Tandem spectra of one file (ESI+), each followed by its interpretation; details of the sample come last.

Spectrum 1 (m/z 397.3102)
{[397.3090, 999] C27H41O2+ (precursor), [89.0598, 494], [109.1012, 350] C8H13+, [379.3006, 320] C27H39O+ (loss of H2O), [147.1170, 279] C11H15+, [81.0702, 277] C6H9+, [95.0857, 231] C7H11+, [159.1174, 204] C12H15+, [107.0858, 186] C8H11+, [199.1481, 176] C15H19+, [145.1012, 173] C11H13+, [173.1331, 168] C13H17+, [121.1017, 163] C9H13+, [133.0860, 102], [213.1637, 99] C16H21+, [161.1325, 98] C12H17+, [71.0858, 90] C5H11+, [297.2198, 88], [133.1015, 87] C10H13+, [135.1170, 86] C10H15+, [255.2104, 82] C19H27+, [123.1168, 81] C9H15+, [119.0854, 78] C9H11+, [201.1636, 77] C15H21+, [57.0704, 71] C4H9+, [215.1797, 68] C16H23+, [211.1496, 66], [187.1488, 60] C14H19+}
Annotation: The ion is C27H41O2+. Eluted at 6.3 min.

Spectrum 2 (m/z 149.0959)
{[149.0962, 999] C10H13O+ (precursor), [121.1011, 212] C9H13+ (loss of CO), [121.0285, 166], [93.0699, 154] C7H9+ (loss of C3H4O), [105.0700, 67] C8H9+ (loss of C2H4O), [107.0857, 51] C8H11+ (loss of C2H2O), [81.0700, 25] C6H9+ (loss of C4H4O), [79.0544, 24] C6H7+ (loss of C4H6O), [65.0390, 21] C5H5+ (loss of C5H8O), [93.0338, 16] C6H5O+ (loss of C4H8), [91.0543, 16] C7H7+ (loss of C3H6O), [129.9464, 10], [133.8593, 10], [55.0182, 9] C3H3O+ (loss of C7H10)}
Annotation: The ion is C10H13O+. Eluted at 6.7 min.
Candidates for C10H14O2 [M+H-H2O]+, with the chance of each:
Perillic acid, C=C(C)C1CC=C(C(=O)O)CC1, p=46%
none of these, p=54%

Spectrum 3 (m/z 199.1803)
{[74.0967, 999] C4H12N+, [91.0544, 357] C7H7+, [199.1807, 346] C11H23N2O+ (precursor), [117.9596, 298], [100.0757, 235] C5H10NO+ (loss of C6H13N), [90.9768, 187], [158.1544, 187] C9H20NO+ (loss of C2H3N), [134.9726, 170], [116.9615, 124], [135.9700, 74], [115.9639, 54], [92.0577, 48], [64.9777, 36], [173.8410, 32], [57.0273, 32], [83.0859, 31]}
Annotation: Likely formula C11H22N2O ([M+H]+, ion C11H23N2O+). Eluted at 6.2 min.
Candidates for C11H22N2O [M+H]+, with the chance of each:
3-cyclohexyl-1,1-diethylurea, CCN(CC)C(=O)NC1CCCCC1, p=38%
none of these, p=62%

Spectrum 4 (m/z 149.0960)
{[149.0961, 999] C10H13O+ (precursor), [93.0700, 176] C7H9+ (loss of C3H4O), [121.1012, 160] C9H13+ (loss of CO), [79.0544, 56] C6H7+ (loss of C4H6O), [81.0698, 53] C6H9+ (loss of C4H4O), [105.0698, 49] C8H9+ (loss of C2H4O), [107.0858, 38] C8H11+ (loss of C2H2O), [105.0333, 36] C7H5O+ (loss of C3H8), [131.0860, 35] C10H11+ (loss of H2O), [108.0439, 35], [121.0290, 30], [91.0540, 29] C7H7+ (loss of C3H6O), [88.0744, 27], [65.0391, 27] C5H5+ (loss of C5H8O), [103.0329, 25], [56.0788, 24]}
Annotation: The ion is C10H13O+. Eluted at 6.2 min.

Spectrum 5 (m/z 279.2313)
{[279.2315, 999] C18H31O2+ (precursor), [95.0855, 909] C7H11+, [81.0700, 790] C6H9+, [109.1013, 485] C8H13+, [67.0547, 430] C5H7+, [99.0804, 358] C6H11O+, [71.0858, 341] C5H11+, [149.0234, 288], [123.1169, 281] C9H15+, [261.2202, 274], [121.1011, 264] C9H13+, [69.0702, 235] C5H9+, [147.1169, 235] C11H15+, [93.0700, 213] C7H9+, [79.0544, 196] C6H7+, [135.1168, 155] C10H15+, [80.9481, 151], [139.1122, 142] C9H15O+, [83.0857, 135] C6H11+, [97.0649, 88] C6H9O+, [119.0857, 84] C9H11+, [107.0858, 83] C8H11+, [105.0699, 72] C8H9+, [57.0704, 71] C4H9+, [163.1479, 68] C12H19+, [173.1325, 67], [131.0858, 65] C10H11+, [83.0492, 59] C5H7O+}
Annotation: The ion is C18H31O2+. Likely class: Fatty Acyls. Eluted at 6.8 min.

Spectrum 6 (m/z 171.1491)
{[171.1493, 999] C9H19N2O+ (precursor), [89.0710, 924] C3H9N2O+ (loss of C6H10), [72.0447, 659] C3H6NO+ (loss of C6H13N), [148.9771, 341], [88.9526, 241], [130.9665, 182], [83.0858, 167] C6H11+ (loss of C3H8N2O), [89.9398, 94], [72.9374, 79], [107.9501, 73], [125.9612, 38]}
Annotation: The ion is C9H19N2O+. Eluted at 6.4 min.
Candidates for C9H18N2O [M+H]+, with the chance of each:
3-Cyclohexyl-1,1-dimethylurea, CN(C)C(=O)NC1CCCCC1, p=37%
none of these, p=63%

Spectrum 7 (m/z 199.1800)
{[74.0967, 999] C4H12N+, [91.0543, 540] C7H7+, [117.9595, 389], [100.0759, 324] C5H10NO+ (loss of C6H13N), [90.9767, 318], [199.1805, 307] C11H23N2O+ (precursor), [158.1542, 287] C9H20NO+ (loss of C2H3N), [135.9700, 162], [72.0447, 125] C3H6NO+, [83.0857, 69] C6H11+, [92.0576, 68], [116.9617, 66], [115.9644, 43], [57.0704, 30]}
Annotation: Likely formula C11H22N2O ([M+H]+, ion C11H23N2O+). Eluted at 6.9 min.
Candidates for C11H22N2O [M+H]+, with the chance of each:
3-cyclohexyl-1,1-diethylurea, CCN(CC)C(=O)NC1CCCCC1, p=38%
none of these, p=62%

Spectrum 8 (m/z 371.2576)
{[371.2585, 999] C24H35O3+ (precursor), [235.1690, 372] C15H23O2+, [161.0963, 102] C11H13O+, [353.2498, 99], [95.0859, 93] C7H11+, [93.0701, 89] C7H9+, [149.0955, 86] C10H13O+, [163.1118, 84] C11H15O+, [175.1119, 80] C12H15O+, [147.1170, 68] C11H15+, [109.1012, 55] C8H13+, [81.0703, 51] C6H9+, [351.9171, 49], [180.1663, 47], [272.1870, 47], [102.9101, 44], [110.0725, 43]}
Annotation: The ion is C24H35O3+. Eluted at 6.2 min.

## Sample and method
Organism: Rattus norvegicus
Instrument: Q Exactive
Preparation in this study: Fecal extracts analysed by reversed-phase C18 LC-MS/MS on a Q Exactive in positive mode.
Sample metadata: material: feces; treatment: prebiotic diet; setting: normal light-dark cycle
Title: ONR Primary - Rat - fecal
